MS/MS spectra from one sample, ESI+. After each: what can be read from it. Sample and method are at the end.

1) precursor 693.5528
**dominant** 552.5348 [C35H70NO3+]
**minor** 326.3051 [C20H40NO2+]	95.0855 [C7H11+]	520.5086 [C34H66NO2+]	81.0700 [C6H9+]	521.5118	553.5373	67.0546 [C5H7+]	308.2940 [C20H38NO+]	83.0857 [C6H11+]	69.0702 [C5H9+]	109.1011 [C8H13+]	299.2572 [C18H35O3+]	534.5239 [C35H68NO2+]	57.0704 [C4H9+]	97.1012 [C7H13+]	60.0449 [C2H6NO+]	266.2837 [C18H36N+]	71.0858 [C5H11+]	84.0445 [C4H6NO+]	313.2728 [C19H37O3+]	522.5231 [C34H68NO2+]
**trace** 284.2946 [C18H38NO+]	85.1013 [C6H13+]	184.0733 [C5H15NO4P+]	264.2682 [C18H34N+]	55.0548	123.1168	268.2626	111.1167	551.5000	340.3199	70.0656	282.2781	56.0500	502.4983
Annotation: Likely formula C37H77N2O7P ([M+H]+, ion C37H78N2O7P+). tR 322 s.

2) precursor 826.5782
**dominant** 566.5505 [C36H72NO3+]
**major** 184.0732 [C5H15NO4P+]
**minor** 340.3210 [C21H42NO2+]	567.5535	95.0856 [C7H11+]	322.3109 [C21H40NO+]	81.0701 [C6H9+]	280.2991 [C19H38N+]	69.0702 [C5H9+]	60.0449 [C2H6NO+]	83.0856 [C6H11+]	67.0546 [C5H7+]	138.0547 [C7H8NO2+]	84.0445 [C4H6NO+]	86.0965 [C5H12N+]	109.1012 [C8H13+]	298.3107 [C19H40NO+]	97.1013 [C7H13+]	548.5396 [C36H70NO2+]	71.0859 [C5H11+]	57.0704 [C4H9+]
**trace** 266.2843	204.0863	186.0762	56.0501	341.3241	123.1175	55.0548	111.1167	612.0500	70.0654	530.5352	124.9994	270.9979	176.9635	252.2682
Annotation: Likely formula C42H84NO12P ([M+H]+, ion C42H85NO12P+). tR 324 s.

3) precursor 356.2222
**dominant** 129.0698 [C10H9+]
**major** 161.0963 [C11H13O+]	131.0855 [C10H11+]	91.0542 [C7H7+]
**minor** 117.0698 [C9H9+]	141.0697 [C11H9+]	105.0336 [C7H5O+]	257.1325 [C20H17+ (C2H13NO3 lost)]	338.3408	169.1009 [C13H13+]	245.1320 [C19H17+]	143.0855 [C11H11+]	179.0856 [C14H11+]
**trace** 105.0700 [C8H9+]	121.0647 [C8H9O+]	73.0287 [C3H5O2+]	217.1007	167.0858 [C13H11+]	57.0704 [C4H9+]	109.1013	95.0855	184.0738	106.0863	83.0855	147.0809	130.0734	145.0651	69.0702	121.1013	88.0757	81.0702	97.1013	215.0858	133.0860	219.1163	309.9000
Annotation: Likely formula C22H26O3 ([M+NH4]+, ion C22H30NO3+). tR 326 s.

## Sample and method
MS platform: Q Exactive
Study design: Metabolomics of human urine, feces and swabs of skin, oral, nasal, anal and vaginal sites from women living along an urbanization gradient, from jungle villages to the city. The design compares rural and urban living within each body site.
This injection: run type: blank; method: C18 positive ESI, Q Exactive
Study: Amerindians UrbanizationGradient
